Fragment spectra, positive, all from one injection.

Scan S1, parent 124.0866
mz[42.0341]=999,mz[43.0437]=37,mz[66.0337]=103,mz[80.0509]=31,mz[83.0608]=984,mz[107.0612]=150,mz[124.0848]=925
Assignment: No annotation.

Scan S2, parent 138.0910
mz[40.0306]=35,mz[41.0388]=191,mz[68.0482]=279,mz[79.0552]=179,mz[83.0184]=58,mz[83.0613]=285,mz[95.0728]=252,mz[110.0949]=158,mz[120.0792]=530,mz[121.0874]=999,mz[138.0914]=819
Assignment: Ion formula C8H12NO+; adduct and structure open. Estimated probability 1.00.
Ranked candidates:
2,4,6-Trimethylpyridine 1-oxide, Cc1cc(C)[n+]([O-])c(C)c1 as [M+H]+, p=0.07
1-hydroxy-2,4,5-trimethylpyridin-1-ium, Cc1cc(C)[n+](O)cc1C as [M]+, p=0.04
1-hydroxy-2,3,6-trimethylpyridin-1-ium, Cc1ccc(C)[n+](O)c1C as [M]+, p=0.04
not listed, p=0.85
Annotated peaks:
138.0914 = precursor
121.0874 = C8H11N+•
68.0482 = C4H6N+ (C4H6O lost)
41.0388 = C3H5+ (C5H7NO lost)

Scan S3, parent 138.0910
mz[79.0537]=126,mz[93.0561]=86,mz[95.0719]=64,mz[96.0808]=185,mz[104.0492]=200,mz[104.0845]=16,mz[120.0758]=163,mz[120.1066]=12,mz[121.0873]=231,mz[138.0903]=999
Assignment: Ion formula C8H12NO+; adduct and structure open. Estimated probability 1.00.
Annotated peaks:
138.0903 = precursor
121.0873 = C8H11N+•
104.0492 = C7H6N+ (CH6O lost)
96.0808 = C6H10N+ (C2H2O lost)
93.0561 = C6H7N+•
79.0537 = C6H7+ (C2H5NO lost)

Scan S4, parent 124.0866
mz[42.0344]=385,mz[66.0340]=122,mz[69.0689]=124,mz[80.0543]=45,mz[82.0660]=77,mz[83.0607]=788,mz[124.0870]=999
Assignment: Ion formula C6H10N3+; adduct and structure open. Estimated probability 1.00.
Annotated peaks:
124.0870 = precursor
83.0607 = C4H7N2+ (C2H3N lost)
82.0660 = C5H8N+ (CH2N2 lost)
69.0689 = C5H9+ (CHN3 lost)
66.0340 = C4H4N+ (C2H6N2 lost)
42.0344 = C2H4N+ (C4H6N2 lost)

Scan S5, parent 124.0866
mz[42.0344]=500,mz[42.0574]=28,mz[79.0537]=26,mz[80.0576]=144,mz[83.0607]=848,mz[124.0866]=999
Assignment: Ion formula C6H10N3+; adduct and structure open. Estimated probability 1.00.
Annotated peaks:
124.0866 = precursor
83.0607 = C4H7N2+ (C2H3N lost)
42.0344 = C2H4N+ (C4H6N2 lost)

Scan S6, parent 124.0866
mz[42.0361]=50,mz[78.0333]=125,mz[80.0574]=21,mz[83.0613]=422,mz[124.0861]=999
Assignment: Ion formula C6H10N3+; adduct and structure open. Estimated probability 1.00.
Annotated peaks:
124.0861 = precursor
83.0613 = C4H7N2+ (C2H3N lost)
78.0333 = C5H4N+ (CH6N2 lost)

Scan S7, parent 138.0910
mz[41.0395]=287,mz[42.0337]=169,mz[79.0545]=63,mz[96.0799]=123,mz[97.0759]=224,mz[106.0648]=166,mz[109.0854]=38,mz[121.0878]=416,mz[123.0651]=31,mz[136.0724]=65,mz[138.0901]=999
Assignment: Ion formula C8H12NO+; adduct and structure open. Class: Pyridines and derivatives. Estimated probability 0.96.
Ranked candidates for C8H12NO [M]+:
1-hydroxy-3,4,5-trimethylpyridin-1-ium, Cc1c[n+](O)cc(C)c1C, p=0.30
1-hydroxy-2,4,6-trimethylpyridin-1-ium, Cc1cc(C)[n+](O)c(C)c1, p=0.18
1-hydroxy-2,3,4-trimethylpyridin-1-ium, Cc1cc[n+](O)c(C)c1C, p=0.14
1-hydroxy-2,3,5-trimethylpyridin-1-ium, Cc1cc(C)c(C)[n+](O)c1, p=0.04
not listed, p=0.34
Annotated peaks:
138.0901 = precursor
121.0878 = C8H11N+•
106.0648 = C7H8N+ (CH4O lost)
96.0799 = C6H10N+ (C2H2O lost)
79.0545 = C6H7+ (C2H5NO lost)
42.0337 = C2H4N+ (C6H8O lost)
41.0395 = C3H5+ (C5H7NO lost)

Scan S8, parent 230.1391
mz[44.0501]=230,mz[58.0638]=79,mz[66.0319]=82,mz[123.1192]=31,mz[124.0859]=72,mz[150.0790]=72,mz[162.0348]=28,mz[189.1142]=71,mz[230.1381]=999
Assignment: No confident match or formula.

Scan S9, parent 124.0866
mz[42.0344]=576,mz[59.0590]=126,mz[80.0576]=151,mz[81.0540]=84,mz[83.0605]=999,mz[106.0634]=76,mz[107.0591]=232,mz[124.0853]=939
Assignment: Ion formula C6H10N3+; adduct and structure open. Estimated probability 1.00.
Annotated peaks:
124.0853 = precursor
107.0591 = C6H7N2+ (NH3 lost)
83.0605 = C4H7N2+ (C2H3N lost)
42.0344 = C2H4N+ (C4H6N2 lost)

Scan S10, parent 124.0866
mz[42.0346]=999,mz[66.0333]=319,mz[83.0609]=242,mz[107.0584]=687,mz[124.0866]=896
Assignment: C6H10N3+; most likely C6H9N3 as [M+H]+. No structure assigned. Estimated probability 0.92.
Ranked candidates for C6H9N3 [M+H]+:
[3,5-bis(azanidylidene)cyclohexylidene]azanide, N=C1CC(=N)CC(=N)C1, p=0.10
benzene-1,3,5-triamine, Nc1cc(N)cc(N)c1, p=0.06
2,4,6-trimethylidene-1,3,5-triazinane, C=C1NC(=C)NC(=C)N1, p=0.05
3,6-dimethylpyrazin-2-amine, Cc1cnc(C)c(N)n1, p=0.04
not listed, p=0.75
Annotated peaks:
124.0866 = precursor
83.0609 = C4H7N2+ (C2H3N lost)
66.0333 = C4H4N+ (C2H6N2 lost)
42.0346 = C2H4N+ (C4H6N2 lost)

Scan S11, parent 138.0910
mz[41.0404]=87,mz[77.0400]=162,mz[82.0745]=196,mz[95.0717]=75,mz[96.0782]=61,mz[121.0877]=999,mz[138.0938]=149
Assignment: Ion formula C8H12NO+; adduct and structure open. Estimated probability 0.99.
Ranked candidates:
2,4,6-Trimethylpyridine 1-oxide, Cc1cc(C)[n+]([O-])c(C)c1 as [M+H]+, p=0.17
1-hydroxy-3,4,5-trimethylpyridin-1-ium, Cc1c[n+](O)cc(C)c1C as [M]+, p=0.09
1-hydroxy-2,3,4-trimethylpyridin-1-ium, Cc1cc[n+](O)c(C)c1C as [M]+, p=0.09
1-hydroxy-2,3,6-trimethylpyridin-1-ium, Cc1ccc(C)[n+](O)c1C as [M]+, p=0.08
2,4,5-trimethyl-1-oxidopyridin-1-ium, Cc1cc(C)[n+]([O-])cc1C as [M+H]+, p=0.04
not listed, p=0.53
Annotated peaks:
121.0877 = C8H11N+•

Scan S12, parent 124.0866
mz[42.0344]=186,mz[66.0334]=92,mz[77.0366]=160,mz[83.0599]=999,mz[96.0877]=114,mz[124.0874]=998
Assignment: Ion formula C6H10N3+; adduct and structure open. Estimated probability 1.00.
Annotated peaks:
124.0874 = precursor
83.0599 = C4H7N2+ (C2H3N lost)
66.0334 = C4H4N+ (C2H6N2 lost)
42.0344 = C2H4N+ (C4H6N2 lost)

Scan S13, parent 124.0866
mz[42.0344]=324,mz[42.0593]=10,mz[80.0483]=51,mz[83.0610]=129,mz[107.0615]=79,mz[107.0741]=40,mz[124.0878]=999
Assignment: Ion formula C6H10N3+; adduct and structure open. Estimated probability 1.00.
Annotated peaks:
124.0878 = precursor
83.0610 = C4H7N2+ (C2H3N lost)
80.0483 = C5H6N+ (CH4N2 lost)
42.0344 = C2H4N+ (C4H6N2 lost)

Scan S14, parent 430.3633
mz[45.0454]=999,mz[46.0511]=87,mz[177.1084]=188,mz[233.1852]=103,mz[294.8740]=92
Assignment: No confident match or formula.

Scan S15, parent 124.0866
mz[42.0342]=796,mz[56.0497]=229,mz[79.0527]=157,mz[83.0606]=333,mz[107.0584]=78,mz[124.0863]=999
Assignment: Ion formula C6H10N3+; adduct and structure open. Estimated probability 1.00.
Annotated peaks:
124.0863 = precursor
83.0606 = C4H7N2+ (C2H3N lost)
56.0497 = C3H6N+ (C3H4N2 lost)
42.0342 = C2H4N+ (C4H6N2 lost)

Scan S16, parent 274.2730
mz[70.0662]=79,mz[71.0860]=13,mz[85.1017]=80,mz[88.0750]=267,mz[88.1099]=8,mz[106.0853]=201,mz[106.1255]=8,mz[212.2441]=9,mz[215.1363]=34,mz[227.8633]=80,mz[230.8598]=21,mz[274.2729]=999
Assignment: Ion formula C16H36NO2+; adduct and structure open. Estimated probability 1.00.
Ranked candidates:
Palmitic acid, CCCCCCCCCCCCCCCC(=O)O as [M+NH4]+, p=0.30
Lauryldiethanolamine, CCCCCCCCCCCCN(CCO)CCO as [M+H]+, p=0.30
Methyl pentadecanoate, CCCCCCCCCCCCCCC(=O)OC as [M+NH4]+, p=0.03
not listed, p=0.37
Annotated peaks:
274.2729 = precursor
106.0853 = C4H12NO2+
88.0750 = C4H10NO+
85.1017 = C6H13+
71.0860 = C5H11+

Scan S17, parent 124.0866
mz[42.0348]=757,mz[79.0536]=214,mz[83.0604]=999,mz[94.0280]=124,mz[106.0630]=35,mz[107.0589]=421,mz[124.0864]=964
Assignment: Ion formula C6H10N3+; adduct and structure open. Estimated probability 1.00.
Annotated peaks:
124.0864 = precursor
83.0604 = C4H7N2+ (C2H3N lost)
42.0348 = C2H4N+ (C4H6N2 lost)

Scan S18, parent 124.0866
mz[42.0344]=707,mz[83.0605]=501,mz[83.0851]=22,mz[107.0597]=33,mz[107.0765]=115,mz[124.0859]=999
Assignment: Ion formula C6H10N3+; adduct and structure open. Estimated probability 1.00.
Annotated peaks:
124.0859 = precursor
107.0597 = C6H7N2+ (NH3 lost)
83.0605 = C4H7N2+ (C2H3N lost)
42.0344 = C2H4N+ (C4H6N2 lost)

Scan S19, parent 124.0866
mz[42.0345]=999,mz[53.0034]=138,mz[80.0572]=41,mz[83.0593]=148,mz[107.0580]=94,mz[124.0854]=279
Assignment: C6H10N3+; most likely C6H9N3 as [M+H]+. No structure assigned. Estimated probability 0.97.
Ranked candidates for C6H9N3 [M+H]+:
2,4,6-trimethyl-1,3,5-triazine, Cc1nc(C)nc(C)n1, p=0.15
Cyanomethine, Cc1cc(N)nc(C)n1, p=0.09
2,5-dimethylpyrimidin-4-amine, Cc1ncc(C)c(N)n1, p=0.03
not listed, p=0.73
Annotated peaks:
124.0854 = precursor
83.0593 = C4H7N2+ (C2H3N lost)
42.0345 = C2H4N+ (C4H6N2 lost)

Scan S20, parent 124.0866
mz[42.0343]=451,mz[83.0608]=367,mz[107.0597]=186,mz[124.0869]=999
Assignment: Ion formula C6H10N3+; adduct and structure open. Estimated probability 1.00.
Annotated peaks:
124.0869 = precursor
107.0597 = C6H7N2+ (NH3 lost)
83.0608 = C4H7N2+ (C2H3N lost)
42.0343 = C2H4N+ (C4H6N2 lost)

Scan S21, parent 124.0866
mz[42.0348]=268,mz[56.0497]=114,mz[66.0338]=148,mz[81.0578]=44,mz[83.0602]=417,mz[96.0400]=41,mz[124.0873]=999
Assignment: Ion formula C6H10N3+; adduct and structure open. Estimated probability 1.00.
Annotated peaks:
124.0873 = precursor
83.0602 = C4H7N2+ (C2H3N lost)
66.0338 = C4H4N+ (C2H6N2 lost)
56.0497 = C3H6N+ (C3H4N2 lost)
42.0348 = C2H4N+ (C4H6N2 lost)

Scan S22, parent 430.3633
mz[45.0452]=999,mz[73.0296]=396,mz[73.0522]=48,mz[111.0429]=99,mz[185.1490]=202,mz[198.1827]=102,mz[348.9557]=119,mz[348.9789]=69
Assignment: No annotation.

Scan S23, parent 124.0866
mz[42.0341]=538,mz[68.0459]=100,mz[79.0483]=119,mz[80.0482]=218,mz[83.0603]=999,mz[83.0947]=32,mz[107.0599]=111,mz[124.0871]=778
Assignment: Ion formula C6H10N3+; adduct and structure open. Estimated probability 1.00.
Annotated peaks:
124.0871 = precursor
107.0599 = C6H7N2+ (NH3 lost)
83.0603 = C4H7N2+ (C2H3N lost)
80.0482 = C5H6N+ (CH4N2 lost)
42.0341 = C2H4N+ (C4H6N2 lost)

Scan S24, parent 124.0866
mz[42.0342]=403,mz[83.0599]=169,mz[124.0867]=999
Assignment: Ion formula C6H10N3+; adduct and structure open. Estimated probability 0.98.
Annotated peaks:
124.0867 = precursor
83.0599 = C4H7N2+ (C2H3N lost)
42.0342 = C2H4N+ (C4H6N2 lost)

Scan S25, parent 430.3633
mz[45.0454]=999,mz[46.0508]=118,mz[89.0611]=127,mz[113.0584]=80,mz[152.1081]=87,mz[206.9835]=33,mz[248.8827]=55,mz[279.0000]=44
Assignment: Unknown.

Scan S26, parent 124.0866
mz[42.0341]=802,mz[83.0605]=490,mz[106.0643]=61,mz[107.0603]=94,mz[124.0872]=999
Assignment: Ion formula C6H10N3+; adduct and structure open. Estimated probability 1.00.
Annotated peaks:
124.0872 = precursor
107.0603 = C6H7N2+ (NH3 lost)
83.0605 = C4H7N2+ (C2H3N lost)
42.0341 = C2H4N+ (C4H6N2 lost)

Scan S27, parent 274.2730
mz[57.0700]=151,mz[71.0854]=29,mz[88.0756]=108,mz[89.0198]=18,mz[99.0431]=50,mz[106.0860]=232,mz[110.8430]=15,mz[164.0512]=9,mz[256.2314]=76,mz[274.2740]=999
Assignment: Ion formula C16H36NO2+; adduct and structure open. Estimated probability 1.00.
Annotated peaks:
274.2740 = precursor
71.0854 = C5H11+
57.0700 = C4H9+

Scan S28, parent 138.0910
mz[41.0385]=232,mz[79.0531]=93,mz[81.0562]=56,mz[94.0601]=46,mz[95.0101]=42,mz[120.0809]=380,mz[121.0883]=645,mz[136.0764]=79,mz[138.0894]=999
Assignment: Not annotated.

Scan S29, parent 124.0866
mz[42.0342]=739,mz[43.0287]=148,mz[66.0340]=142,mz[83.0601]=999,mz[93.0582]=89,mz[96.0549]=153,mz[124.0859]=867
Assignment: Ion formula C6H10N3+; adduct and structure open. Estimated probability 1.00.
Annotated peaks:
124.0859 = precursor
96.0549 = C4H6N3+ (C2H4 lost)
83.0601 = C4H7N2+ (C2H3N lost)
66.0340 = C4H4N+ (C2H6N2 lost)
42.0342 = C2H4N+ (C4H6N2 lost)

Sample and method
Organism: Homo sapiens
Mass spectrometer: 6545 Q-TOF LC/MS
Project: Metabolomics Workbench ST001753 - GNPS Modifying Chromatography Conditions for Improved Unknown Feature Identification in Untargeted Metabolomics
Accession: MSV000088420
